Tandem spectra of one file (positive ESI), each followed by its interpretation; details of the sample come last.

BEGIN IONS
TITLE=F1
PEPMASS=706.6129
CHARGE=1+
161.1322 2
303.2321 5 C20H31O2+
367.3332 10 C27H43+
369.3517 100 C27H45+
671.5727 29 C47H75O2+ loss of H2O + NH3
706.6095 27 C47H80NO3+ (precursor)
END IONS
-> [M+NH4]+ of CE 20:4;O, C47H76O3. (p = 0.99). tR 555 s.

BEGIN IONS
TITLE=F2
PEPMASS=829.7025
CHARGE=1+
59.0618 5
184.0714 1
524.5454 1
541.5173 1 C34H69O4+
552.4833 1
574.4904 1
646.4980 1
743.6244 1 C46H83N2O5+ loss of C5H10O
744.6088 12 C46H82NO6+ loss of C5H11N
745.6321 2 C47H85O6+ loss of C4H8N2
769.5347 1
785.6328 1
793.6215 1
811.7836 1
812.6431 3
812.6973 1
827.0355 2
829.6995 100 C51H93N2O6+ (precursor)
END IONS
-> The ion is C51H93N2O6+. This ion alone may not settle the call. (p = 0.95). tR 566 s.

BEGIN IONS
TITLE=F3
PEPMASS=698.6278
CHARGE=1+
369.3503 6 C27H45+
370.3543 9
371.3586 4
397.3291 3 C24H45O4+
411.3482 6 C25H47O4+
425.3603 25 C26H49O4+
439.3794 13 C27H51O4+
453.3938 9 C28H53O4+
467.4061 2 C29H55O4+
481.4236 6 C30H57O4+
495.4431 2
509.4584 5
523.4672 4
537.4880 9 C34H65O4+
551.5060 6
565.5179 3 C36H69O4+
663.6196 5
698.6253 100 C42H84NO6+ (precursor)
END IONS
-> Lipid: TG 39:0 (C42H80O6, [M+NH4]+). tR 558 s.

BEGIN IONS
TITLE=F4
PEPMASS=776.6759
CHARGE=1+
477.3944 6 C30H53O4+
479.4077 12 C30H55O4+
481.4241 7 C30H57O4+
491.4064 2 C31H55O4+
494.4918 2 C32H64NO2+
503.4066 5 C32H55O4+
505.4238 3 C32H57O4+
517.4243 4 C33H57O4+
519.4412 6 C33H59O4+
522.5262 2 C34H68NO2+
559.4709 4 C36H63O4+
561.4841 3 C36H65O4+
573.4824 2
575.5027 13 C37H67O4+
587.4973 3
601.5136 3
759.6512 4 C48H87O6+ loss of NH3
776.6764 100 C48H90NO6+ (precursor)
END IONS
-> triacylglycerol; TG 45:3; C48H86O6; [M+NH4]+. Sum composition; the individual chains are not resolved. tR 569 s.

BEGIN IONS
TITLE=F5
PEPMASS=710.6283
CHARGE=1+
265.2502 1
409.3325 2
411.3467 43 C25H47O4+
437.3625 46 C27H49O4+
439.3777 11 C27H51O4+
465.3941 19 C29H53O4+
467.4085 3 C29H55O4+
493.4248 15 C31H57O4+
495.4404 3 C31H59O4+
521.4563 13 C33H61O4+
523.4724 7 C33H63O4+
549.4860 16 C35H65O4+
577.5192 30 C37H69O4+
693.5989 2 C43H81O6+ loss of NH3
710.6298 100 C43H84NO6+ (precursor)
END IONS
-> Lipid: TG 40:1 (C43H80O6, [M+NH4]+). tR 551 s.

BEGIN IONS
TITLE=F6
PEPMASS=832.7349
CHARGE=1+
88.1126 9 C5H14N+
313.2741 2
521.4555 100 C33H61O4+
523.4699 7 C33H63O4+
545.4572 2
547.4716 6 C35H63O4+
549.4886 22 C35H65O4+
559.4308 3
573.4869 11 C37H65O4+
575.5012 30 C37H67O4+
577.5181 4
601.5185 16 C39H69O4+
603.5317 10 C39H71O4+
797.6647 2
815.6747 25
END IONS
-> [M+NH4]+ of TG 49:3, C52H94O6 (rule-based lipid annotation). tR 562 s.

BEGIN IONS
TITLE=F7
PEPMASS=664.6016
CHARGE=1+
161.1313 2
279.2297 2
367.3348 12 C27H43+
369.3507 100 C27H45+
370.3546 2
495.2688 2
496.2655 3
552.3290 3
608.3901 5
629.5247 2
646.6528 2
647.5764 22 C45H75O2+ loss of NH3
END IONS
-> cholesteryl ester; CE 18:3; C45H74O2; [M+NH4]+. tR 558 s.

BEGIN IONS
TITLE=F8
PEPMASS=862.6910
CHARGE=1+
517.4227 6 C33H57O4+
541.4225 4
543.4389 15 C35H59O4+
547.4699 7 C35H63O4+
549.4870 11 C35H65O4+
551.5001 12 C35H67O4+
563.4650 56 C35H63O5+
565.4808 60 C35H65O5+
575.5024 62 C37H67O4+
577.5164 37 C37H69O4+
589.4816 100 C37H65O5+
591.4955 17 C37H67O5+
597.4861 4 C39H65O4+
599.5049 2
603.5355 8 C39H71O4+
617.5142 11 C39H69O5+
827.7111 8
845.7187 55
END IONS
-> Ion formula probably C55H92NO6+. tR 559 s.

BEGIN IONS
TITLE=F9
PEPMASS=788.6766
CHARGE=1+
261.2201 2 C18H29O+
263.2381 1
489.3929 15 C31H53O4+
491.4085 34 C31H55O4+
493.4235 20 C31H57O4+
515.4072 2 C33H55O4+
517.4255 7 C33H57O4+
519.4384 2 C33H59O4+
543.4396 3 C35H59O4+
545.4552 3 C35H61O4+
547.4719 1
571.4687 7 C37H63O4+
573.4860 5 C37H65O4+
599.5029 23 C39H67O4+
601.5175 6 C39H69O4+
753.6373 3 C49H85O5+ loss of H2O + NH3
771.6467 16 C49H87O6+ loss of NH3
788.6744 100 C49H90NO6+ (precursor)
END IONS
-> triacylglycerol; TG 46:4; C49H86O6; [M+NH4]+. tR 563 s.

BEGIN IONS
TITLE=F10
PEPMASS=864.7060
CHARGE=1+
543.4404 8 C35H59O4+
545.4553 20 C35H61O4+
549.4863 15 C35H65O4+
551.5032 24 C35H67O4+
563.4671 3
565.4822 77 C35H65O5+
567.4429 8 C37H59O4+
569.4564 11 C37H61O4+
571.4711 7 C37H63O4+
577.5216 43 C40H67NO+•
591.4984 100 C37H67O5+
593.5110 8 C37H69O5+
595.4716 3
597.4902 11
599.5063 6
619.5306 13
621.4852 4 C41H65O4+
847.7119 33
END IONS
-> The ion is C55H94NO6+. Class: Glycerolipids. (p = 0.99). tR 567 s.

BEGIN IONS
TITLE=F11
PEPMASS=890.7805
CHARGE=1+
261.2195 7 C18H29O+
573.4860 17 C37H65O4+
575.4990 5 C37H67O4+
576.5045 3
577.5173 28 C37H69O4+
590.4858 2
591.4938 5 C37H67O5+
592.4996 3
593.5060 3
599.5020 24
601.5178 2
603.5296 3
616.5001 3
617.5034 6
837.7324 10 C55H97O5+ loss of 2 H2O + NH3
855.7428 100 C55H99O6+ loss of H2O + NH3
873.7463 5
890.7770 65 C55H104NO7+ (precursor)
END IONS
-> Likely formula C55H100O7 ([M+NH4]+, ion C55H104NO7+). Class: Glycerolipids. (p = 0.99). tR 559 s.

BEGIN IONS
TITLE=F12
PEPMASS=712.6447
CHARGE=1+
183.1737 3
411.3462 4 C25H47O4+
439.3775 81 C27H51O4+
467.4090 65 C29H55O4+
495.4399 100 C31H59O4+
523.4716 34 C33H63O4+
551.5023 8 C35H67O4+
712.6436 62 C43H86NO6+ (precursor)
END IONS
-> triacylglycerol; TG 40:0; C43H82O6; [M+NH4]+. tR 565 s.

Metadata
Method: QTOF positive mode
Run type: pooled QC
Data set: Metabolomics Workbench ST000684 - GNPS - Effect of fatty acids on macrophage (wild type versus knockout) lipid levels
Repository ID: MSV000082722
